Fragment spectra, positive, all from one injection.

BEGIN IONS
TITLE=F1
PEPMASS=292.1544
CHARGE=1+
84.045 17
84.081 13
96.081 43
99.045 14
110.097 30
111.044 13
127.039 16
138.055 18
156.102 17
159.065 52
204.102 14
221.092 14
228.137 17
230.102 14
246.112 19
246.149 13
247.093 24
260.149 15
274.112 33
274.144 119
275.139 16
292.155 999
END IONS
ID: The ion is C16H22NO4+. It comes off at 2.2 min.
Peak assignments: 84.045 = C4H6NO+ | 84.081 = C5H10N+ | 96.081 = C6H10N+ | 99.045 = C5H7O2+ | 110.097 = C7H12N+ | 111.044 = C6H7O2+ | 127.039 = C6H7O3+ | 138.055 = C7H8NO2+ | 156.102 = C8H14NO2+ | 159.065 = C7H11O4+ | 204.102 = C12H14NO2+ | 246.112 = C14H16NO3+ | 246.149 = C15H20NO2+ | 274.144 = C16H20NO3+ | 292.155 = precursor

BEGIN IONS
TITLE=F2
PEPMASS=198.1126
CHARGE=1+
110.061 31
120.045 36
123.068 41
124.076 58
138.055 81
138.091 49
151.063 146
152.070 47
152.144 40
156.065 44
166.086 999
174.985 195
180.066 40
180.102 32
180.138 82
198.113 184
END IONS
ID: Likely formula C10H15NO3 ([M+H]+, ion C10H16NO3+). It comes off at 2.2 min.
Peak assignments: 124.076 = C7H10NO+ | 138.055 = C7H8NO2+ | 138.091 = C8H12NO+ | 151.063 = C8H9NO2+• | 152.070 = C8H10NO2+ | 156.065 = C7H10NO3+ | 166.086 = C9H12NO2+ | 198.113 = precursor

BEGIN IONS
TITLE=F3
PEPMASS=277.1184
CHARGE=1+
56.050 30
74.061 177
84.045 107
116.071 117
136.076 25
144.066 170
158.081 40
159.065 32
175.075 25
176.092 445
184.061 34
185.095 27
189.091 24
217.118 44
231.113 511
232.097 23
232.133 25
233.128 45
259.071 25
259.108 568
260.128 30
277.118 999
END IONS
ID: The ion is C14H17N2O4+. It comes off at 2.1 min.
Peak assignments: 56.050 = C3H6N+ | 74.061 = C3H8NO+ | 84.045 = C4H6NO+ | 116.071 = C5H10NO2+ | 136.076 = C8H10NO+ | 144.066 = C6H10NO3+ | 158.081 = C7H12NO3+ | 159.065 = C7H11O4+ | 175.075 = C11H11O2+ | 184.061 = C8H10NO4+ | 231.113 = C13H15N2O2+ | 232.097 = C13H14NO3+ | 233.128 = C13H17N2O2+ | 259.108 = C14H15N2O3+ | 277.118 = precursor

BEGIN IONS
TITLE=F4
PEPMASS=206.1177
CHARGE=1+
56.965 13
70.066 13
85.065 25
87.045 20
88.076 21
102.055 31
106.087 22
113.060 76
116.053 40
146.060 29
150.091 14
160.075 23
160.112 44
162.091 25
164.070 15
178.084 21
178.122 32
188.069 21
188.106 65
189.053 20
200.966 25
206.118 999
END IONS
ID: The ion is C12H16NO2+. It comes off at 2.2 min.
Peak assignments: 70.066 = C4H8N+ | 85.065 = C5H9O+ | 87.045 = C4H7O2+ | 88.076 = C4H10NO+ | 102.055 = C4H8NO2+ | 106.087 = C4H12NO2+ | 113.060 = C6H9O2+ | 146.060 = C9H8NO+ | 150.091 = C9H12NO+ | 160.112 = C11H14N+ | 162.091 = C10H12NO+ | 164.070 = C9H10NO2+ | 206.118 = precursor

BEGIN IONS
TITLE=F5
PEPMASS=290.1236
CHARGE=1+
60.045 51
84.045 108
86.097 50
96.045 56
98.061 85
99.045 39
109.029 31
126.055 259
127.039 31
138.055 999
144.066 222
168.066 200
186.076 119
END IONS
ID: The ion is C12H20NO7+. Class: Organooxygen compounds. It comes off at 2.1 min.
Peak assignments: 60.045 = C2H6NO+ | 84.045 = C4H6NO+ | 86.097 = C5H12N+ | 96.045 = C5H6NO+ | 98.061 = C5H8NO+ | 126.055 = C6H8NO2+ | 138.055 = C7H8NO2+ | 144.066 = C6H10NO3+ | 168.066 = C8H10NO3+ | 186.076 = C8H12NO4+

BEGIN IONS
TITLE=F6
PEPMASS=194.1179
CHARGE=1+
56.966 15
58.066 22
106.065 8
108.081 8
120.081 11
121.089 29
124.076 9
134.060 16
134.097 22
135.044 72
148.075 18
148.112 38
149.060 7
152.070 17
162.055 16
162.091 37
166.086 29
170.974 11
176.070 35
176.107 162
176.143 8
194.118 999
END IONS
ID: The ion is C11H16NO2+. It comes off at 2.3 min.
Peak assignments: 58.066 = C3H8N+ | 106.065 = C7H8N+ | 108.081 = C7H10N+ | 120.081 = C8H10N+ | 121.089 = C8H11N+• | 124.076 = C7H10NO+ | 134.060 = C8H8NO+ | 134.097 = C9H12N+ | 135.044 = C8H7O2+ | 148.075 = C9H10NO+ | 148.112 = C10H14N+ | 149.060 = C9H9O2+ | 152.070 = C8H10NO2+ | 162.091 = C10H12NO+ | 166.086 = C9H12NO2+ | 176.107 = C11H14NO+ | 194.118 = precursor

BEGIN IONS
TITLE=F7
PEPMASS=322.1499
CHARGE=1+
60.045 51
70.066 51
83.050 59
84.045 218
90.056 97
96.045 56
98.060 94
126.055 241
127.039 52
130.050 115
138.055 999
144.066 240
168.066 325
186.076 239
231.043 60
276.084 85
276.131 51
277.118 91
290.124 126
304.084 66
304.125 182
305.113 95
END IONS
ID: Likely formula C13H23NO8 ([M+H]+, ion C13H24NO8+). Class: Organooxygen compounds. It comes off at 2.1 min.
Peak assignments: 60.045 = C2H6NO+ | 70.066 = C4H8N+ | 83.050 = C5H7O+ | 84.045 = C4H6NO+ | 90.056 = C3H8NO2+ | 96.045 = C5H6NO+ | 98.060 = C5H8NO+ | 126.055 = C6H8NO2+ | 127.039 = C6H7O3+ | 130.050 = C5H8NO3+ | 138.055 = C7H8NO2+ | 144.066 = C6H10NO3+ | 168.066 = C8H10NO3+ | 186.076 = C8H12NO4+ | 290.124 = C12H20NO7+
Ranked candidates for C13H23NO8 [M+H]+: COC(=O)C(C)OC1C(O)C(CO)OC(OC)C1NC(C)=O, p=30% | CC(=O)NC1C(OCCCCC(=O)O)OC(CO)C(O)C1O, p=3% | other, p=67%

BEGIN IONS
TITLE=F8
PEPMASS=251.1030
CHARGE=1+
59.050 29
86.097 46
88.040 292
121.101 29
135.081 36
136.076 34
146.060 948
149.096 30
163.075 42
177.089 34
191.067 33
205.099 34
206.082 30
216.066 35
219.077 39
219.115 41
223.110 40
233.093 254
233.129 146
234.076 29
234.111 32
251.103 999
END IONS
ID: Likely formula C12H14N2O4 ([M+H]+, ion C12H15N2O4+). It comes off at 2.2 min.
Peak assignments: 88.040 = C3H6NO2+ | 146.060 = C9H8NO+ | 163.075 = C10H11O2+ | 219.077 = C11H11N2O3+ | 233.093 = C12H13N2O3+ | 251.103 = precursor
Ranked candidates for C12H14N2O4 [M+H]+: COC(=O)C(N)CC1(O)C(=O)Nc2ccccc21 (in silico), p=10% | other, p=90%

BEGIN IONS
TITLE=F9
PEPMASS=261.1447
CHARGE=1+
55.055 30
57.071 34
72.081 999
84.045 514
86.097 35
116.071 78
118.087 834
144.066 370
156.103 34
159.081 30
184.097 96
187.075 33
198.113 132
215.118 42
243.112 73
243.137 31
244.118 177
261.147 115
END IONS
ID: Likely formula C11H20N2O5 ([M+H]+, ion C11H21N2O5+). Class: Carboxylic acids and derivatives. It comes off at 2.3 min.
Peak assignments: 72.081 = C4H10N+ | 84.045 = C4H6NO+ | 116.071 = C5H10NO2+ | 118.087 = C5H12NO2+ | 144.066 = C6H10NO3+ | 184.097 = C9H14NO3+ | 198.113 = C10H16NO3+ | 244.118 = C11H18NO5+ | 261.147 = precursor
Ranked candidates for C11H20N2O5 [M+H]+: COC(=O)C(N)CCC(=O)NC(C(=O)O)C(C)C (in silico), p=12% | other, p=88%

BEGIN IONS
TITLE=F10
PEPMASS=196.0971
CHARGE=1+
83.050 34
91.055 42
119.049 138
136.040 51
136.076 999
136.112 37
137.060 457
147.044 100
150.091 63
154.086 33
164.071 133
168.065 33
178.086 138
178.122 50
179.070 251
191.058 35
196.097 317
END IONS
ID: Tentative: Tyrosine methyl ester (C10H13NO3, [M+H]+), COC(=O)C(N)Cc1ccc(O)cc1, or a close isomer. Compound class: Carboxylic acids and derivatives. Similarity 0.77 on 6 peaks. It comes off at 2.1 min.
Peak assignments: 91.055 = C7H7+ | 119.049 = C8H7O+ | 136.076 = C8H10NO+ | 137.060 = C8H9O2+ | 147.044 = C9H7O2+ | 179.070 = C10H11O3+ | 196.097 = precursor

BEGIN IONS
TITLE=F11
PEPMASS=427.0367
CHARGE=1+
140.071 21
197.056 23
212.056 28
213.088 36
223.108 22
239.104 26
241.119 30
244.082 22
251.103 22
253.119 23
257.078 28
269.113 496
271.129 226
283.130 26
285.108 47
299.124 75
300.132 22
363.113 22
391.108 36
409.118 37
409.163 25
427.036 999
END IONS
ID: Not annotated. It comes off at 2.3 min.

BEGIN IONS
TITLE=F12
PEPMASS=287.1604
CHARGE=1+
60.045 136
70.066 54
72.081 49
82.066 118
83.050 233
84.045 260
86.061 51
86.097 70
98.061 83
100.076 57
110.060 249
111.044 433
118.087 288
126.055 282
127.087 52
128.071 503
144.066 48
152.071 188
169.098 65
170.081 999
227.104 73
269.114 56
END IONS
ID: The ion is C13H23N2O5+. It comes off at 2.2 min.
Peak assignments: 60.045 = C2H6NO+ | 70.066 = C4H8N+ | 72.081 = C4H10N+ | 82.066 = C5H8N+ | 83.050 = C5H7O+ | 84.045 = C4H6NO+ | 86.061 = C4H8NO+ | 86.097 = C5H12N+ | 98.061 = C5H8NO+ | 100.076 = C5H10NO+ | 110.060 = C6H8NO+ | 111.044 = C6H7O2+ | 118.087 = C5H12NO2+ | 126.055 = C6H8NO2+ | 127.087 = C6H11N2O+ | 128.071 = C6H10NO2+ | 144.066 = C6H10NO3+ | 152.071 = C8H10NO2+ | 169.098 = C8H13N2O2+ | 170.081 = C8H12NO3+ | 227.104 = C10H15N2O4+

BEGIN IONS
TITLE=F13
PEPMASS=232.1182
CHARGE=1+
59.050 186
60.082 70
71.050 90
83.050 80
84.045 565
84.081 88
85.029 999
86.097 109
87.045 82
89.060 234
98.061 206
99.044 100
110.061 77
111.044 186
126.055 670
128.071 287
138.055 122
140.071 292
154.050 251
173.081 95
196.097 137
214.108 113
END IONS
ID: The ion is C10H18NO5+. It comes off at 2.1 min.
Peak assignments: 59.050 = C3H7O+ | 60.082 = C3H10N+ | 71.050 = C4H7O+ | 83.050 = C5H7O+ | 84.045 = C4H6NO+ | 84.081 = C5H10N+ | 85.029 = C4H5O2+ | 86.097 = C5H12N+ | 87.045 = C4H7O2+ | 89.060 = C4H9O2+ | 98.061 = C5H8NO+ | 99.044 = C5H7O2+ | 110.061 = C6H8NO+ | 111.044 = C6H7O2+ | 126.055 = C6H8NO2+ | 128.071 = C6H10NO2+ | 138.055 = C7H8NO2+ | 140.071 = C7H10NO2+ | 154.050 = C7H8NO3+ | 173.081 = C8H13O4+ | 196.097 = C10H14NO3+ | 214.108 = C10H16NO4+

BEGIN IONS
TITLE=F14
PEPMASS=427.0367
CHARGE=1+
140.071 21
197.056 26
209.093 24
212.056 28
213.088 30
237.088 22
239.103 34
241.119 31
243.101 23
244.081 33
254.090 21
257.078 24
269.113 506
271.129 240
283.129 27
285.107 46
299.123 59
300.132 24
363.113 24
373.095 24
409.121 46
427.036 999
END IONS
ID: Unassigned. It comes off at 2.1 min.

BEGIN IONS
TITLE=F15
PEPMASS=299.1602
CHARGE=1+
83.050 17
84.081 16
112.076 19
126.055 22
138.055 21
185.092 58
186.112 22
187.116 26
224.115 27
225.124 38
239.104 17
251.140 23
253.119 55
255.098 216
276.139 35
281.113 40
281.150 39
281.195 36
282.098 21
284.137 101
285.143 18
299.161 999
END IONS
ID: Likely formula C14H22N2O5 ([M+H]+, ion C14H23N2O5+). It comes off at 2.1 min.
Peak assignments: 83.050 = C5H7O+ | 84.081 = C5H10N+ | 112.076 = C6H10NO+ | 126.055 = C6H8NO2+ | 138.055 = C7H8NO2+ | 185.092 = C8H13N2O3+ | 186.112 = C9H16NO3+ | 225.124 = C11H17N2O3+ | 239.104 = C11H15N2O4+ | 251.140 = C13H19N2O3+ | 253.119 = C12H17N2O4+ | 255.098 = C11H15N2O5+ | 281.150 = C14H21N2O4+ | 284.137 = C13H20N2O5+• | 299.161 = precursor

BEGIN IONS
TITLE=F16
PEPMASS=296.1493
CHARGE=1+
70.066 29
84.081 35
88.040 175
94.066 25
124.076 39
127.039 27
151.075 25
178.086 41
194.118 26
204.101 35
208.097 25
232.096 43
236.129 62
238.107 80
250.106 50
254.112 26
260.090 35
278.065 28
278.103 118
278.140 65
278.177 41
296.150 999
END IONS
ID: The ion is C15H22NO5+. It comes off at 2.1 min.
Peak assignments: 70.066 = C4H8N+ | 84.081 = C5H10N+ | 88.040 = C3H6NO2+ | 94.066 = C6H8N+ | 124.076 = C7H10NO+ | 127.039 = C6H7O3+ | 151.075 = C9H11O2+ | 178.086 = C10H12NO2+ | 194.118 = C11H16NO2+ | 208.097 = C11H14NO3+ | 236.129 = C13H18NO3+ | 238.107 = C12H16NO4+ | 278.140 = C15H20NO4+ | 296.150 = precursor

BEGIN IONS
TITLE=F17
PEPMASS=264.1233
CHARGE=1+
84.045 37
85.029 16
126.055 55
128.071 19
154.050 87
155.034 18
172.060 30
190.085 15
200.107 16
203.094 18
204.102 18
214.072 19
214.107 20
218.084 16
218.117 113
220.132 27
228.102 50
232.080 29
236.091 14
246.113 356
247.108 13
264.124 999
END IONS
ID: The ion is C14H18NO4+. It comes off at 2.1 min.
Peak assignments: 84.045 = C4H6NO+ | 85.029 = C4H5O2+ | 126.055 = C6H8NO2+ | 128.071 = C6H10NO2+ | 154.050 = C7H8NO3+ | 155.034 = C7H7O4+ | 172.060 = C7H10NO4+ | 200.107 = C13H14NO+ | 204.102 = C12H14NO2+ | 218.117 = C13H16NO2+ | 228.102 = C14H14NO2+ | 246.113 = C14H16NO3+ | 264.124 = precursor

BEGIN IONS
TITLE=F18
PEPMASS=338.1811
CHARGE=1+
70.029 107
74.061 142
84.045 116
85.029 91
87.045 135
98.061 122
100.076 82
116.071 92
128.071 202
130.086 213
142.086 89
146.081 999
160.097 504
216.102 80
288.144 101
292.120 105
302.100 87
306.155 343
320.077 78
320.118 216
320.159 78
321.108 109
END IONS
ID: Likely formula C14H27NO8 ([M+H]+, ion C14H28NO8+). Class: Organooxygen compounds. It comes off at 2.3 min.
Peak assignments: 70.029 = C3H4NO+ | 74.061 = C3H8NO+ | 84.045 = C4H6NO+ | 85.029 = C4H5O2+ | 87.045 = C4H7O2+ | 98.061 = C5H8NO+ | 100.076 = C5H10NO+ | 116.071 = C5H10NO2+ | 128.071 = C6H10NO2+ | 130.086 = C6H12NO2+ | 142.086 = C7H12NO2+ | 146.081 = C6H12NO3+ | 160.097 = C7H14NO3+ | 306.155 = C13H24NO7+

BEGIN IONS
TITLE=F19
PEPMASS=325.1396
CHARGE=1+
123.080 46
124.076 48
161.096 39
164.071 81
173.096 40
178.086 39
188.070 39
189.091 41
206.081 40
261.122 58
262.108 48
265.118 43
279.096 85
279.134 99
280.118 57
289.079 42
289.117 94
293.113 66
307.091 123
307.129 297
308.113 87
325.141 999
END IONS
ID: The ion is C15H21N2O6+. It comes off at 2.2 min.
Peak assignments: 123.080 = C8H11O+ | 124.076 = C7H10NO+ | 161.096 = C11H13O+ | 164.071 = C9H10NO2+ | 173.096 = C12H13O+ | 178.086 = C10H12NO2+ | 188.070 = C11H10NO2+ | 189.091 = C12H13O2+ | 206.081 = C11H12NO3+ | 262.108 = C14H16NO4+ | 279.134 = C14H19N2O4+ | 280.118 = C14H18NO5+ | 307.129 = C15H19N2O5+ | 308.113 = C15H18NO6+ | 325.141 = precursor

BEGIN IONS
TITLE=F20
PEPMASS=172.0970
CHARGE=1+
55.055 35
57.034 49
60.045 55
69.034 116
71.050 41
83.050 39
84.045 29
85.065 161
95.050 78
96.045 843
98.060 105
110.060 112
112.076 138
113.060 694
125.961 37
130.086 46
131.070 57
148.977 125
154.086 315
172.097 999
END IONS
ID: The ion is C8H14NO3+. It comes off at 2.2 min.
Peak assignments: 55.055 = C4H7+ | 57.034 = C3H5O+ | 60.045 = C2H6NO+ | 69.034 = C4H5O+ | 71.050 = C4H7O+ | 83.050 = C5H7O+ | 85.065 = C5H9O+ | 95.050 = C6H7O+ | 96.045 = C5H6NO+ | 98.060 = C5H8NO+ | 110.060 = C6H8NO+ | 112.076 = C6H10NO+ | 113.060 = C6H9O2+ | 130.086 = C6H12NO2+ | 131.070 = C6H11O3+ | 154.086 = C8H12NO2+ | 172.097 = precursor

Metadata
Source given for the study: environmental samples
Extract: PPL solid-phase extraction
Material: algae extract 5% in marine DOM
Method: laboratory 7
Title: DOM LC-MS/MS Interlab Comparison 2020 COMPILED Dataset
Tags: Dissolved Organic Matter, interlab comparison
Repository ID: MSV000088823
